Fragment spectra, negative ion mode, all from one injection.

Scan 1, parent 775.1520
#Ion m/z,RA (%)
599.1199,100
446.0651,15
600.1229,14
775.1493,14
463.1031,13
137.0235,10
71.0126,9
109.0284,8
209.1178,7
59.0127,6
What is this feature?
Ion C38H31O18-, likely [M-H]- of C38H32O18; structure open. (p = 0.96). Collision energy 27.5.
Annotated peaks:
- 209.1178 C12H17O3-
- 446.0651 C24H14O9-•
- 463.1031 C25H19O9-
- 599.1199 C32H23O12-
- 775.1493 C38H31O18- precursor

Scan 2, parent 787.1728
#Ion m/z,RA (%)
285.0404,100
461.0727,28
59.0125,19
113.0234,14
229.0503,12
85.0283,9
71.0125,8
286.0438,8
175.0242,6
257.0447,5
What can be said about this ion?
The ion is C36H35O20-. Likely class: Flavonoids. (p = 0.98). Collision energy 27.5.
Annotated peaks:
- 175.0242 C6H7O6-
- 229.0503 C13H9O4-
- 257.0447 C14H9O5-
- 285.0404 C15H9O6-
- 461.0727 C21H17O12-

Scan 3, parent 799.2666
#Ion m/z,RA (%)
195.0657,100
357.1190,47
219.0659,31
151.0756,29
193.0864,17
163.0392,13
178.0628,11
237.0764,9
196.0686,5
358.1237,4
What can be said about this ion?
The ion is C36H47O20-. (p = 0.92). Collision energy 27.5.
Annotated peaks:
- 151.0756 C9H11O2-
- 163.0392 C9H7O3-
- 178.0628 C10H10O3-•
- 193.0864 C11H13O3-
- 195.0657 C10H11O4-
- 219.0659 C12H11O4-
- 237.0764 C12H13O5-
- 357.1190 C16H21O9-

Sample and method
Source given for the study: Indigofera bungeana
MS platform: Q Exactive
Study: Reference metabolome of Indigofera bungeana, several tissues, redundant spectra removed
